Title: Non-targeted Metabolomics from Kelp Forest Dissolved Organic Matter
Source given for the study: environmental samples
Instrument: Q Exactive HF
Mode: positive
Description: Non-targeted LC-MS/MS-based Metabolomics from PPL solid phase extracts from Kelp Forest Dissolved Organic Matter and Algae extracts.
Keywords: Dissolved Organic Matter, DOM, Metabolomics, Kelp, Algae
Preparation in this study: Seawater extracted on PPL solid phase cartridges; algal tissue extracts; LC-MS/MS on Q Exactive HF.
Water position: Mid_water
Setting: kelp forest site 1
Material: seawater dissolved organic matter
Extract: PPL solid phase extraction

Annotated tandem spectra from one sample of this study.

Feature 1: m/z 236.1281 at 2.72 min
low abundance, below 5%: 147.0677, 148.0757 [C9H10NO+ loss of C4H8O2], 208.0966 [C11H14NO3+ loss of C2H4] | less abundant, 5-30%: 146.0605 [C9H8NO+ loss of C4H10O2], 162.0916 [C10H12NO+ loss of C3H6O2], 176.0350, 176.0706 [C10H10NO2+ loss of C3H8O], 176.1063, 190.0505, 190.0852, 190.1221 [C12H16NO+ loss of CH2O2], 194.0806, 204.1381, 218.0805, 218.1170, 220.0750 | abundant, above 30% of base peak: 204.1020 [C12H14NO2+ loss of CH4O], 236.1284 [C13H18NO3+ (precursor)]
Annotation: Ion formula C13H18NO3+; adduct and structure open.

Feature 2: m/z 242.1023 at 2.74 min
low abundance, below 5%: 124.0758 [C7H10NO+], 150.1277 | less abundant, 5-30%: 83.0496 [C5H7O+], 93.0701 [C7H9+], 105.0700 [C8H9+], 122.0601 [C7H8NO+], 136.0755 [C8H10NO+], 150.0547 [C8H8NO2+ loss of C3H8O3], 160.1080, 164.0700 [C9H10NO2+ loss of C2H6O3], 168.0655 [C8H10NO3+ loss of C3H6O2], 168.1020 [C9H14NO2+ loss of C2H2O3], 182.0811 [C9H12NO3+ loss of C2H4O2], 196.1700, 224.1285 | abundant, above 30% of base peak: 192.0655 [C10H10NO3+ loss of CH6O2], 196.0966 [C10H14NO3+ loss of CH2O2], 224.0914 [C11H14NO4+ loss of H2O]
Annotation: C11H16NO5+; most likely C11H15NO5 as [M+H]+. No structure assigned.

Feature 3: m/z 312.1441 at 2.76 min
less abundant, 5-30%: 80.0501 [C5H6N+], 202.0872 [C12H12NO2+], 202.1234 [C13H16NO+], 203.1064 [C13H15O2+], 206.1182 [C12H16NO2+], 220.1340 [C13H18NO2+ loss of C2H4O4], 230.1179 [C14H16NO2+ loss of CH6O4], 248.0938, 266.1031 [C13H16NO5+ loss of C2H6O] | abundant, above 30% of base peak: 74.0243 [C2H4NO2+], 74.0970 [C4H12N+], 175.0762 [C11H11O2+], 207.1013 [C12H15O3+], 248.1287 [C14H18NO3+ loss of CH2O2 + H2O], 266.1387 [C14H20NO4+ loss of CH2O2], 294.0992, 294.1338 [C15H20NO5+ loss of H2O], 312.1465 [C15H22NO6+ (precursor)]
Annotation: C15H22NO6+; most likely C15H21NO6 as [M+H]+. No structure assigned.
Possible structures for C15H21NO6 [M+H]+ (probability): 10% Domoic acid, CC(=CC=CC(C)C(=O)O)C1CNC(C(=O)O)C1CC(=O)O; 90% something else

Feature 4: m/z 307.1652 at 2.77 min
less abundant, 5-30%: 119.0861 [C9H11+], 159.0808 [C11H11O+], 173.0959 [C12H13O+], 187.0758 [C12H11O2+], 189.0917 [C12H13O2+], 201.0894, 215.1080 [C14H15O2+ loss of C2H8N2O2], 229.1341 [C14H17N2O+ loss of C2H6O3], 234.1130 [C13H16NO3+ loss of C3H7NO], 243.1032, 247.1028, 247.1440 [C14H19N2O2+ loss of C2H4O2], 261.1192, 275.1053, 289.1166, 289.1546 [C16H21N2O3+ loss of H2O] | abundant, above 30% of base peak: 275.1388 [C15H19N2O3+ loss of CH4O], 307.1666 [C16H23N2O4+ (precursor)]
Annotation: Best ion formula, uncertain: C16H23N2O4+.

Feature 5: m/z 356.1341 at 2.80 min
less abundant, 5-30%: 57.0705 [C4H9+], 110.0607 [C6H8NO+], 177.0910 [C11H13O2+], 187.0742, 190.0863 [C11H12NO2+], 206.1172 [C12H16NO2+], 223.1542, 224.1639, 246.1153, 250.1082 [C13H16NO4+], 260.0943, 278.1030 [C14H16NO5+ loss of C2H6O3], 292.1181 [C15H18NO5+ loss of CH2O2 + H2O], 295.8946, 310.1271, 338.1233 [C16H20NO7+ loss of H2O], 356.1388 [C16H22NO8+ (precursor)] | abundant, above 30% of base peak: 74.0970 [C4H12N+]
Annotation: Ion formula C16H22NO8+; adduct and structure open.

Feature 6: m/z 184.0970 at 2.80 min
low abundance, below 5%: 97.0652, 106.0655, 128.1434, 134.0605, 156.1011 | less abundant, 5-30%: 81.0703 [C6H9+], 82.0657 [C5H8N+], 96.0813 [C6H10N+ loss of C3H4O3], 125.0596 [C7H9O2+ loss of C2H5NO], 138.0915 [C8H12NO+ loss of CH2O2], 142.0867 [C7H12NO2+ loss of C2H2O], 166.0853 | abundant, above 30% of base peak: 110.0605 [C6H8NO+ loss of C3H6O2], 124.0759 [C7H10NO+ loss of C2H4O2], 152.0707 [C8H10NO2+ loss of CH4O], 184.0967 [C9H14NO3+ (precursor)]
Annotation: Ion formula C9H14NO3+; adduct and structure open.

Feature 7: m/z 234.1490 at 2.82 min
low abundance, below 5%: 143.0859 [C11H11+ loss of C3H9NO2], 188.1436, 216.0291, 216.1389 | less abundant, 5-30%: 117.0702 [C9H9+], 202.1228 [C13H16NO+ loss of CH4O] | abundant, above 30% of base peak: 160.1121 [C11H14N+ loss of C3H6O2], 234.1489 [C14H20NO2+ (precursor)]
Annotation: Ion formula C14H20NO2+; adduct and structure open.

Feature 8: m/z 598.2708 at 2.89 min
low abundance, below 5%: 58.0658, 97.0647, 127.0389 [C6H7O3+], 156.1019, 166.0857 | less abundant, 5-30%: 74.0969 [C4H12N+], 82.0658 [C5H8N+], 83.0498 [C5H7O+], 110.0603 [C6H8NO+], 111.0441 [C6H7O2+], 125.0598 [C7H9O2+], 128.0706 [C6H10NO2+], 202.1078 [C9H16NO4+], 216.1239 [C10H18NO4+] | abundant, above 30% of base peak: 124.0759 [C7H10NO+], 142.0864 [C7H12NO2+], 170.0814 [C8H12NO3+], 184.0970 [C9H14NO3+]
Annotation: Best ion formula, uncertain: C25H44NO15+.

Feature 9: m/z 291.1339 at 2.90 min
less abundant, 5-30%: 131.0857 [C10H11+], 145.1016 [C11H13+], 157.1019 [C12H13+], 159.0802 [C11H11O+], 173.0961 [C12H13O+], 175.0755 [C11H11O2+], 185.0962 [C13H13O+], 189.0894, 199.1118 [C14H15O+ loss of CH4N2O3], 217.0865 [C13H13O3+ loss of C2H6N2O], 231.1105, 241.0976 [C14H13N2O2+ loss of CH6O2], 245.1200, 246.1129 [C14H16NO3+ loss of CH3NO], 259.1070 | abundant, above 30% of base peak: 215.1182 [C13H15N2O+ loss of C2H4O3], 273.1219, 291.1331 [C15H19N2O4+ (precursor)]
Annotation: Ion formula C15H19N2O4+; adduct and structure open.

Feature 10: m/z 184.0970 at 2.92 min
low abundance, below 5%: 81.0707, 96.0812, 125.0599, 142.0863, 184.0974 [C9H14NO3+ (precursor)] | less abundant, 5-30%: 110.0605 [C6H8NO+ loss of C3H6O2] | abundant, above 30% of base peak: 124.0759 [C7H10NO+ loss of C2H4O2], 152.0707 [C8H10NO2+ loss of CH4O]
Annotation: Ion formula C9H14NO3+; adduct and structure open.

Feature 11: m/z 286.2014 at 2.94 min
low abundance, below 5%: 112.0757 [C6H10NO+], 177.0912 | less abundant, 5-30%: 59.0499 [C3H7O+], 74.0970 [C4H12N+], 98.0603 [C5H8NO+], 140.1064 [C8H14NO+], 166.0864, 168.1016 [C9H14NO2+], 208.0623, 208.0973, 212.1650 [C12H22NO2+ loss of C3H6O2], 222.2464, 254.1017, 268.1539 | abundant, above 30% of base peak: 69.0705 [C5H9+], 101.0601 [C5H9O2+], 115.0756 [C6H11O2+], 218.1386 [C10H20NO4+ loss of C5H8]
Annotation: Ion formula C15H28NO4+; adduct and structure open.

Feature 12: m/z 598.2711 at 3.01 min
low abundance, below 5%: 58.0656, 83.0500 [C5H7O+], 97.0654, 99.0447, 111.0440 [C6H7O2+], 127.0394, 143.0710, 166.0862 [C9H12NO2+], 170.0808, 303.3177 | less abundant, 5-30%: 74.0971 [C4H12N+], 110.0605 [C6H8NO+], 216.1238 [C10H18NO4+], 218.7787 | abundant, above 30% of base peak: 124.0759 [C7H10NO+], 125.0598 [C7H9O2+], 142.0863 [C7H12NO2+], 184.0970 [C9H14NO3+]
Annotation: Best ion formula, uncertain: C25H44NO15+.

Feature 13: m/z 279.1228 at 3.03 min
abundant, above 30% of base peak: 91.0547 [C7H7+], 124.0761, 145.1013 [C11H13+], 147.0803 [C10H11O+], 159.0805 [C11H11O+], 163.0757 [C10H11O2+], 173.0957 [C12H13O+], 177.0913 [C11H13O2+], 187.1117 [C13H15O+ loss of C2H4O4], 188.1066, 189.0912 [C12H13O2+ loss of C3H6O3], 205.0830, 215.1058, 219.1030 [C13H15O3+ loss of C2H4O2], 233.0776, 233.1154, 247.1072, 261.1202
Annotation: C15H19O5+; most likely C15H18O5 as [M+H]+. No structure assigned.

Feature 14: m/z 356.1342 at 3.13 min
less abundant, 5-30%: 57.0704 [C4H9+], 69.0704 [C5H9+], 70.0657 [C4H8N+], 101.0601 [C5H9O2+], 123.1169 [C9H15+], 124.0757 [C7H10NO+], 124.1121 [C8H14N+], 130.0864 [C6H12NO2+], 175.0748 [C11H11O2+], 228.1599, 270.2060, 275.0904, 288.2159, 292.1190 [C15H18NO5+ loss of CH2O2 + H2O], 321.1335, 324.1047, 338.1230 | abundant, above 30% of base peak: 74.0970 [C4H12N+]
Annotation: Best ion formula, uncertain: C16H22NO8+.

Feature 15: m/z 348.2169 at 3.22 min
low abundance, below 5%: 83.0499 [C5H7O+], 93.0704 [C7H9+], 95.0494 [C6H7O+], 107.0857 [C8H11+], 119.0860 [C9H11+], 124.1121 [C8H14N+], 176.1437 [C12H18N+], 179.0820, 302.1048, 302.1440, 304.2282 [C19H30NO2+ loss of CO2], 312.1259, 316.1295, 330.1374, 330.2076 [C20H28NO3+ loss of H2O] | less abundant, 5-30%: 74.0971 [C4H12N+], 316.1908 [C19H26NO3+ loss of CH4O] | abundant, above 30% of base peak: 348.2179 [C20H30NO4+ (precursor)]
Annotation: C20H30NO4+; most likely C20H29NO4 as [M+H]+. No structure assigned.

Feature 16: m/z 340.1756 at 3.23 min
less abundant, 5-30%: 80.0500 [C5H6N+], 88.0400 [C3H6NO2+], 95.0863 [C7H11+], 102.0553 [C4H8NO2+], 106.0657 [C7H8N+], 108.0813 [C7H10N+], 174.1272 [C12H16N+], 181.1101 [C10H15NO2+•], 206.1180 [C12H16NO2+], 220.1337 [C13H18NO2+], 230.1168, 322.1292 | abundant, above 30% of base peak: 74.0971 [C4H12N+], 166.0861 [C9H12NO2+], 202.1226 [C13H16NO+], 262.1439 [C15H20NO3+ loss of C2H6O3], 280.1543 [C15H22NO4+ loss of C2H4O2], 340.1790 [C17H26NO6+ (precursor)]
Annotation: C17H26NO6+; most likely C17H25NO6 as [M+H]+. No structure assigned.

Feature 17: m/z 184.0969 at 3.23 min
low abundance, below 5%: 95.0861, 96.0814, 122.0967, 166.1216 | less abundant, 5-30%: 110.0604 [C6H8NO+ loss of C3H6O2], 138.0914 [C8H12NO+ loss of CH2O2], 166.0863 [C9H12NO2+ loss of H2O] | abundant, above 30% of base peak: 124.0759 [C7H10NO+ loss of C2H4O2], 184.0968 [C9H14NO3+ (precursor)]
Annotation: Ion formula C9H14NO3+; adduct and structure open.

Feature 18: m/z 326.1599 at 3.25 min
less abundant, 5-30%: 95.0861 [C7H11+], 202.0877, 220.0974 [C12H14NO3+], 220.1337 [C13H18NO2+], 230.1172 [C14H16NO2+ loss of C2H8O4], 248.0922 [C13H14NO4+ loss of C3H10O2] | abundant, above 30% of base peak: 74.0971 [C4H12N+], 80.0499 [C5H6N+], 106.0658 [C7H8N+], 166.0865 [C9H12NO2+], 202.1228 [C13H16NO+], 212.0918 [C10H14NO4+], 262.1089 [C14H16NO4+ loss of C2H8O2], 262.1439 [C15H20NO3+ loss of CH2O2 + H2O], 280.1542 [C15H22NO4+ loss of CH2O2], 308.1125, 308.1502 [C16H22NO5+ loss of H2O], 326.1598 [C16H24NO6+ (precursor)]
Annotation: C16H24NO6+; most likely C16H23NO6 as [M+H]+. No structure assigned. Likely class: Carboxylic acids and derivatives.

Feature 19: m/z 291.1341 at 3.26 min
less abundant, 5-30%: 124.0759 [C7H10NO+], 147.0918 [C9H11N2+], 157.1009 [C12H13+], 159.0806 [C11H11O+], 171.0805 [C12H11O+], 175.0754 [C11H11O2+], 185.0962 [C13H13O+], 189.0907 [C12H13O2+], 199.1118 [C14H15O+ loss of CH4N2O3], 200.1073 [C13H14NO+ loss of C2H5NO3], 203.1047, 217.0874 [C13H13O3+ loss of C2H6N2O], 228.1019 [C14H14NO2+ loss of CH5NO2], 246.1123 [C14H16NO3+ loss of CH3NO], 274.1072 [C15H16NO4+ loss of NH3] | abundant, above 30% of base peak: 245.1290 [C14H17N2O2+ loss of CH2O2], 273.1221, 291.1331 [C15H19N2O4+ (precursor)]
Annotation: Ion formula C15H19N2O4+; adduct and structure open.

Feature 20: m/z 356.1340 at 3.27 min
low abundance, below 5%: 69.0340 [C4H5O+], 107.0861 [C8H11+], 175.0755 [C11H11O2+], 191.1068 [C12H15O2+] | less abundant, 5-30%: 57.0706 [C4H9+], 95.0495 [C6H7O+], 124.0755 [C7H10NO+], 208.1189 [C8H18NO5+], 250.1300, 260.0938, 275.1273, 278.1029 [C14H16NO5+ loss of C2H6O3], 293.1025 [C15H17O6+ loss of CH5NO2], 306.0996, 320.1145 [C16H18NO6+ loss of 2 H2O], 324.1066, 338.1264 | abundant, above 30% of base peak: 74.0971 [C4H12N+]
Annotation: Best ion formula, uncertain: C16H22NO8+.

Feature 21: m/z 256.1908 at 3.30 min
low abundance, below 5%: 81.0704 [C6H9+], 86.0971 [C5H12N+], 91.0547 [C7H7+], 95.0497 [C6H7O+], 98.0968 [C6H12N+], 105.0703 [C8H9+], 109.1015 [C8H13+], 151.1117 [C10H15O+], 161.0961 [C11H13O+ loss of C3H13NO2], 196.0973 | less abundant, 5-30%: 58.0658 [C3H8N+], 84.0814 [C5H10N+], 85.0892, 93.0704 [C7H9+], 107.0859 [C8H11+], 133.1013 [C10H13+], 196.1694 [C12H22NO+ loss of C2H4O2] | abundant, above 30% of base peak: 256.1907 [C14H26NO3+ (precursor)]
Annotation: Ion formula C14H26NO3+; adduct and structure open.

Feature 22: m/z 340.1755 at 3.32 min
less abundant, 5-30%: 102.0553 [C4H8NO2+], 119.0857 [C9H11+], 140.0706 [C7H10NO2+], 145.1012 [C11H13+], 161.0962 [C11H13O+], 166.0863 [C9H12NO2+], 174.1278 [C12H16N+], 175.1119 [C12H15O+], 202.1227 [C13H16NO+], 205.1224 [C13H17O2+], 220.1333 [C13H18NO2+], 234.1489 [C14H20NO2+], 262.1436 [C15H20NO3+ loss of C2H6O3] | abundant, above 30% of base peak: 80.0500 [C5H6N+], 88.0398 [C3H6NO2+], 95.0860 [C7H11+], 280.1543 [C15H22NO4+ loss of C2H4O2], 340.1755 [C17H26NO6+ (precursor)]
Annotation: C17H26NO6+; most likely C17H25NO6 as [M+H]+. No structure assigned. Likely class: Carboxylic acids and derivatives.

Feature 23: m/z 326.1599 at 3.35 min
less abundant, 5-30%: 74.0243, 119.0857 [C9H11+], 133.1012 [C10H13+], 140.0706 [C7H10NO2+], 161.0961 [C11H13O+], 166.0862 [C9H12NO2+], 174.1277 [C12H16N+], 175.1118 [C12H15O+], 202.1225 [C13H16NO+], 203.1066 [C13H15O2+], 207.1381 [C13H19O2+], 220.1332 [C13H18NO2+], 234.1487 [C14H20NO2+ loss of C2H4O4], 262.1436 [C15H20NO3+ loss of CH2O2 + H2O] | abundant, above 30% of base peak: 80.0500 [C5H6N+], 95.0860 [C7H11+], 280.1541 [C15H22NO4+ loss of CH2O2], 326.1596 [C16H24NO6+ (precursor)]
Annotation: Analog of 3-Pyrrolidineacetic acid, 2-carboxy-4-[(1Z,3E,5R)-5-carboxy-1-methyl-1,3-hexadien-1-yl]-, (2S,3S,4S)- (CC(=CC=CC(C)C(=O)O)C1CNC(C(=O)O)C1CC(=O)O); mass difference +14.0157, +CH2. So [M+H]+ of C16H23NO6. Suggests one more CH2 (methylated form or homolog). The scaffold is a hypothesis.

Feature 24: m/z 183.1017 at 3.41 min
less abundant, 5-30%: 67.0547 [C5H7+], 71.0496 [C4H7O+], 81.0703 [C6H9+], 93.0705 [C7H9+ loss of C3H6O3], 95.0495 [C6H7O+ loss of C4H8O2], 105.0704 [C8H9+ loss of C2H6O3], 109.0652 [C7H9O+ loss of C3H6O2], 109.1016 [C8H13+ loss of C2H2O3], 119.0856 [C9H11+ loss of CH2O2 + H2O], 123.0443 [C7H7O2+ loss of C3H8O], 155.0847 | abundant, above 30% of base peak: 95.0860 [C7H11+ loss of C3H4O3], 99.0445 [C5H7O2+ loss of C5H8O], 123.0806 [C8H11O+ loss of C2H4O2], 137.0596 [C8H9O2+ loss of C2H6O], 137.0961 [C9H13O+ loss of CH2O2], 165.0910 [C10H13O2+ loss of H2O], 183.1017 [C10H15O3+ (precursor)]
Annotation: Ion formula C10H15O3+; adduct and structure open.

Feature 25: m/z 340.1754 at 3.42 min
less abundant, 5-30%: 74.0970 [C4H12N+], 95.0859 [C7H11+], 108.0811 [C7H10N+], 140.0706 [C7H10NO2+], 161.0963 [C11H13O+], 166.0862 [C9H12NO2+], 174.1279 [C12H16N+], 206.1173 [C12H16NO2+], 220.1332 [C13H18NO2+], 230.1175 [C14H16NO2+], 234.1490 [C14H20NO2+], 248.1281 [C14H18NO3+ loss of C3H8O3] | abundant, above 30% of base peak: 80.0501 [C5H6N+], 88.0398 [C3H6NO2+], 202.1226 [C13H16NO+], 262.1435 [C15H20NO3+ loss of C2H6O3], 280.1542 [C15H22NO4+ loss of C2H4O2], 340.1754 [C17H26NO6+ (precursor)]
Annotation: C17H26NO6+; most likely C17H25NO6 as [M+H]+. No structure assigned. Likely class: Carboxylic acids and derivatives.

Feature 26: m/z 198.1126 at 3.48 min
low abundance, below 5%: 91.0548, 93.0704 [C7H9+], 110.0605 [C6H8NO+ loss of C4H8O2], 138.0539, 142.1590 | less abundant, 5-30%: 95.0858 [C7H11+], 110.0969 [C7H12N+ loss of C3H4O3], 120.0809 [C8H10N+ loss of C2H6O3], 121.0652 [C8H9O+ loss of C2H7NO2], 123.0806 [C8H11O+ loss of C2H5NO2], 148.0755 [C9H10NO+ loss of CH6O2], 149.0599 [C9H9O2+ loss of CH7NO], 152.1064 [C9H14NO+ loss of CH2O2], 180.1013 | abundant, above 30% of base peak: 124.0759 [C7H10NO+ loss of C3H6O2], 138.0913 [C8H12NO+ loss of C2H4O2], 166.0863 [C9H12NO2+ loss of CH4O], 198.1125 [C10H16NO3+ (precursor)]
Annotation: Ion formula C10H16NO3+; adduct and structure open.

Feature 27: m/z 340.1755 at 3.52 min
less abundant, 5-30%: 80.0501 [C5H6N+], 95.0860 [C7H11+], 220.0975 [C12H14NO3+], 234.1130 [C13H16NO3+], 248.1242, 262.1074 [C14H16NO4+ loss of C3H10O2], 262.1433 [C15H20NO3+ loss of C2H6O3], 266.1024 [C13H16NO5+ loss of C4H10O], 280.1173, 290.1028, 308.1126, 322.1288 | abundant, above 30% of base peak: 74.0970 [C4H12N+], 88.0398 [C3H6NO2+], 202.1221 [C13H16NO+], 248.0921, 280.1540 [C15H22NO4+ loss of C2H4O2], 340.1796 [C17H26NO6+ (precursor)]
Annotation: Ion formula C17H26NO6+; adduct and structure open.

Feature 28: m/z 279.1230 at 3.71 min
less abundant, 5-30%: 119.0858 [C9H11+], 131.0856 [C10H11+], 145.0648 [C10H9O+], 145.1011 [C11H13+], 159.0806 [C11H11O+], 161.0963 [C11H13O+], 177.0900, 187.0742, 187.1118 [C13H15O+ loss of C2H4O4], 191.1062 [C12H15O2+ loss of C3H4O3], 201.0902, 215.1053, 219.0623, 219.0988, 233.1155, 261.1143 | abundant, above 30% of base peak: 173.0962 [C12H13O+], 279.1235 [C15H19O5+ (precursor)]
Annotation: Ion formula C15H19O5+; adduct and structure open.

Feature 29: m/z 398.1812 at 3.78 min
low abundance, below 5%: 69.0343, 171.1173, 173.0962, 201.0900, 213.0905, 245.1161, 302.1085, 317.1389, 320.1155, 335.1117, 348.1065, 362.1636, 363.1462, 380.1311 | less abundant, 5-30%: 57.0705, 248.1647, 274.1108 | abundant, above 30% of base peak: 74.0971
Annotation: Not annotated.
